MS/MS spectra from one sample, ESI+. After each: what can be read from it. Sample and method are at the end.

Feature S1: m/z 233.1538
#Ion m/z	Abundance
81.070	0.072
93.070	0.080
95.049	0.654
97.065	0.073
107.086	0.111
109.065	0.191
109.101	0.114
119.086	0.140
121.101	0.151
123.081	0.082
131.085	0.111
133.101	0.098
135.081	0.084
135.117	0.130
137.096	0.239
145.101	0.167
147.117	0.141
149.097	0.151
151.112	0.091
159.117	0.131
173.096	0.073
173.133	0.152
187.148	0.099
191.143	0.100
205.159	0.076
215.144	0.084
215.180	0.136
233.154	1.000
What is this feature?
Composition C15H21O2+; not identified further. RT 8.9 min.
Peak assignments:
- 233.154 C15H21O2+ (precursor)
- 205.159 C14H21O+ loss of CO
- 191.143 C13H19O+ loss of C2H2O
- 187.148 C14H19+ loss of CH2O2
- 173.133 C13H17+ loss of C2H4O2
- 173.096 C12H13O+ loss of C3H8O
- 159.117 C12H15+ loss of C3H6O2
- 151.112 C10H15O+ loss of C5H6O
- 149.097 C10H13O+ loss of C5H8O
- 147.117 C11H15+ loss of C4H6O2
- 145.101 C11H13+ loss of C4H8O2
- 137.096 C9H13O+ loss of C6H8O
- 135.117 C10H15+ loss of C5H6O2
- 135.081 C9H11O+ loss of C6H10O
- 133.101 C10H13+ loss of C5H8O2
- 131.085 C10H11+ loss of C5H10O2
- 123.081 C8H11O+ loss of C7H10O
- 121.101 C9H13+ loss of C6H8O2
- 119.086 C9H11+ loss of C6H10O2
- 109.101 C8H13+ loss of C7H8O2
- 109.065 C7H9O+ loss of C8H12O
- 107.086 C8H11+ loss of C7H10O2
- 97.065 C6H9O+ loss of C9H12O
- 95.049 C6H7O+ loss of C9H14O
- 93.070 C7H9+ loss of C8H12O2
- 81.070 C6H9+ loss of C9H12O2

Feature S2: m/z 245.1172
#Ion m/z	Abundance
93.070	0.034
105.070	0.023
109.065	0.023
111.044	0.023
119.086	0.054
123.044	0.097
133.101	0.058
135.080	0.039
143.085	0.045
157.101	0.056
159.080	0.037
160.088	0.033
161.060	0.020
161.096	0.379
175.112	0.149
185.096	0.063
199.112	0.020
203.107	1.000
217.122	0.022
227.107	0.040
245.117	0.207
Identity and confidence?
Composition C15H17O3+; not identified further. RT 8.6 min.
Peak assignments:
- 245.117 C15H17O3+ (precursor)
- 227.107 C15H15O2+ loss of H2O
- 203.107 C13H15O2+ loss of C2H2O
- 185.096 C13H13O+ loss of C2H4O2
- 175.112 C12H15O+ loss of C3H2O2
- 161.096 C11H13O+ loss of C4H4O2
- 157.101 C12H13+ loss of C3H4O3
- 143.085 C11H11+ loss of C4H6O3
- 133.101 C10H13+ loss of C5H4O3
- 123.044 C7H7O2+ loss of C8H10O
- 119.086 C9H11+ loss of C6H6O3

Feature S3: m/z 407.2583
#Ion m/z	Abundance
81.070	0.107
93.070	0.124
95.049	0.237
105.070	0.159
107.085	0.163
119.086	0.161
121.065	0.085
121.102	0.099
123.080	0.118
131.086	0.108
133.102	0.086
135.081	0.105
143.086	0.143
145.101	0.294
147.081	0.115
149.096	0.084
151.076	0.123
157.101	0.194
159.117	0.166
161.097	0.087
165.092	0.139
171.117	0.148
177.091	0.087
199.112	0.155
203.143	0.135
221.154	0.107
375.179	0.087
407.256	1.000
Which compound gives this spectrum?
No annotation. RT 8.5 min.

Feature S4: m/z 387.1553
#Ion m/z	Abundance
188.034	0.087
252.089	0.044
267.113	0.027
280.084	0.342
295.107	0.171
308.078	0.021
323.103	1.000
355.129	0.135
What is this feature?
C20H23N2O6+; most likely C20H22N2O6 as [M+H]+. No structure assigned. RT 8.5 min.
Peak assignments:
- 355.129 C19H19N2O5+ loss of CH4O
- 323.103 C18H15N2O4+ loss of C2H8O2
- 295.107 C17H15N2O3+ loss of C3H8O3
- 280.084 C16H12N2O3+•
- 188.034 C10H6NO3+ loss of C10H17NO3

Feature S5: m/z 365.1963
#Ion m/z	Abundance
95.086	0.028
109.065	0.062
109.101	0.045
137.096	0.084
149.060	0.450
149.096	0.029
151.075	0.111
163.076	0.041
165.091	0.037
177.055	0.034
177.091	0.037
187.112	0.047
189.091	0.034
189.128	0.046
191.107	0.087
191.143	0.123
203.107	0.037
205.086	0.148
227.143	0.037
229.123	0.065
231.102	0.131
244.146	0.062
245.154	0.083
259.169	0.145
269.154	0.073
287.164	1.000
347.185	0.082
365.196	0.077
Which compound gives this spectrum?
C20H29O6+; most likely C20H28O6 as [M+H]+. No structure assigned. RT 8.7 min.
Peak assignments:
- 365.196 C20H29O6+ (precursor)
- 347.185 C20H27O5+ loss of H2O
- 287.164 C18H23O3+ loss of C2H6O3
- 269.154 C18H21O2+ loss of C2H8O4
- 259.169 C17H23O2+ loss of C3H6O4
- 245.154 C16H21O2+ loss of C4H8O4
- 231.102 C14H15O3+ loss of C6H14O3
- 229.123 C15H17O2+ loss of C5H12O4
- 205.086 C12H13O3+ loss of C8H16O3
- 191.143 C13H19O+ loss of C7H10O5
- 191.107 C12H15O2+ loss of C8H14O4
- 189.128 C13H17O+ loss of C7H12O5
- 187.112 C13H15O+ loss of C7H14O5
- 163.076 C10H11O2+
- 151.075 C9H11O2+
- 149.060 C9H9O2+
- 137.096 C9H13O+
- 109.101 C8H13+
- 109.065 C7H9O+
Possible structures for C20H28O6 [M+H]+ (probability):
- CC(=O)OC1CCC(C)(C)C2(O)C(O)C3C(=O)C4=C(CC3CC12)OCC4, p=0.10
- COC(=O)C1(C)CCCC2(C)C1CCC1(O)OC12CCC1=CCOC1=O, p=0.04
- something else, p=0.86

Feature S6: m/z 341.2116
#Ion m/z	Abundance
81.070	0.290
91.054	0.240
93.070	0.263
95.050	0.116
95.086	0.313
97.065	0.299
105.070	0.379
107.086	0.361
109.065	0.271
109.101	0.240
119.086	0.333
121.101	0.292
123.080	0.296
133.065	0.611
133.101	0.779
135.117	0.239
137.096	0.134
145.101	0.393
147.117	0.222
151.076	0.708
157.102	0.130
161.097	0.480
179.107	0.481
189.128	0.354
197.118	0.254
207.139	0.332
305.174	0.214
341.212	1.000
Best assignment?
Composition C22H29O3+; not identified further. RT 8.7 min.
Peak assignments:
- 341.212 C22H29O3+ (precursor)
- 207.139 C13H19O2+ loss of C9H10O
- 197.118 C11H17O3+ loss of C11H12
- 189.128 C13H17O+ loss of C9H12O2
- 179.107 C11H15O2+ loss of C11H14O
- 161.097 C11H13O+ loss of C11H16O2
- 157.102 C12H13+ loss of C10H16O3
- 151.076 C9H11O2+ loss of C13H18O
- 147.117 C11H15+ loss of C11H14O3
- 145.101 C11H13+ loss of C11H16O3
- 137.096 C9H13O+
- 135.117 C10H15+
- 133.101 C10H13+
- 133.065 C9H9O+
- 123.080 C8H11O+
- 121.101 C9H13+
- 119.086 C9H11+
- 109.101 C8H13+
- 109.065 C7H9O+
- 107.086 C8H11+
- 105.070 C8H9+
- 97.065 C6H9O+
- 95.086 C7H11+
- 95.050 C6H7O+
- 93.070 C7H9+
- 91.054 C7H7+
- 81.070 C6H9+

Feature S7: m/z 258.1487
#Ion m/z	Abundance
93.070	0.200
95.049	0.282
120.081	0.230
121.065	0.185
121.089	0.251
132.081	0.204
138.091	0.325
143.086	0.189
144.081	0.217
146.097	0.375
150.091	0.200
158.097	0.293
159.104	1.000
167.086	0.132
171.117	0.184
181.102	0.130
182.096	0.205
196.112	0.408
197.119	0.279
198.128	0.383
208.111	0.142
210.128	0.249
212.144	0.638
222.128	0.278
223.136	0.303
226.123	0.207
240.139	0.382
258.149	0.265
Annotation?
Composition C16H20NO2+; not identified further. RT 8.5 min.
Peak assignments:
- 258.149 C16H20NO2+ (precursor)
- 240.139 C16H18NO+ loss of H2O
- 226.123 C15H16NO+ loss of CH4O
- 223.136 C16H17N+•
- 222.128 C16H16N+ loss of 2 H2O
- 212.144 C15H18N+ loss of CH2O2
- 210.128 C15H16N+ loss of CH4O2
- 198.128 C14H16N+ loss of C2H4O2
- 196.112 C14H14N+ loss of C2H6O2
- 182.096 C13H12N+ loss of C3H8O2
- 181.102 C14H13+ loss of C2H7NO2
- 171.117 C13H15+ loss of C3H5NO2
- 167.086 C13H11+ loss of C3H9NO2
- 159.104 C11H13N+•
- 158.097 C11H12N+ loss of C5H8O2
- 150.091 C9H12NO+ loss of C7H8O
- 146.097 C10H12N+ loss of C6H8O2
- 144.081 C10H10N+ loss of C6H10O2
- 143.086 C11H11+ loss of C5H9NO2
- 138.091 C8H12NO+ loss of C8H8O
- 132.081 C9H10N+ loss of C7H10O2
- 121.089 C8H11N+•
- 121.065 C8H9O+ loss of C8H11NO
- 120.081 C8H10N+ loss of C8H10O2
- 95.049 C6H7O+ loss of C10H13NO
- 93.070 C7H9+ loss of C9H11NO2

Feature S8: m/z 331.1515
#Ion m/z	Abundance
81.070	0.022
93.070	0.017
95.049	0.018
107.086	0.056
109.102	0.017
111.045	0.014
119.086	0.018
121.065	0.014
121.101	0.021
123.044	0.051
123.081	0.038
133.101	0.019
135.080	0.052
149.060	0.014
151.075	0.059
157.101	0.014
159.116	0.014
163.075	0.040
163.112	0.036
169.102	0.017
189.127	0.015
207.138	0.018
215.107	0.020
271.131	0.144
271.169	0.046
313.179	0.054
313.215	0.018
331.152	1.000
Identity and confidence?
C17H24NaO5+; most likely C17H24O5 as [M+Na]+. No structure assigned. RT 8.8 min.
Peak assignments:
- 331.152 C17H24NaO5+ (precursor)
- 271.131 C15H20NaO3+ loss of C2H4O2
- 215.107 C14H15O2+ loss of C3H9NaO3
- 207.138 C13H19O2+ loss of C4H5NaO3
- 189.127 C13H17O+ loss of C4H7NaO4
- 169.102 C13H13+ loss of C4H11NaO5
- 163.112 C11H15O+ loss of C6H9NaO4
- 163.075 C10H11O2+ loss of C7H13NaO3
- 159.116 C12H15+ loss of C5H9NaO5
- 157.101 C12H13+ loss of C5H11NaO5
- 151.075 C9H11O2+ loss of C8H13NaO3
- 149.060 C9H9O2+ loss of C8H15NaO3
- 135.080 C9H11O+ loss of C8H13NaO4
- 133.101 C10H13+ loss of C7H11NaO5
- 123.081 C8H11O+
- 123.044 C7H7O2+
- 121.101 C9H13+
- 121.065 C8H9O+
- 119.086 C9H11+
- 111.045 C6H7O2+
- 109.102 C8H13+
- 107.086 C8H11+
- 95.049 C6H7O+
- 93.070 C7H9+
- 81.070 C6H9+

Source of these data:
Source: Pseudo-nitzschia galaxiae
Mass spectrometer: Q-Exactive
Material: culture dissolved organic matter
Extract: unfiltered
Project: Pseudonitzschia Metabolomes
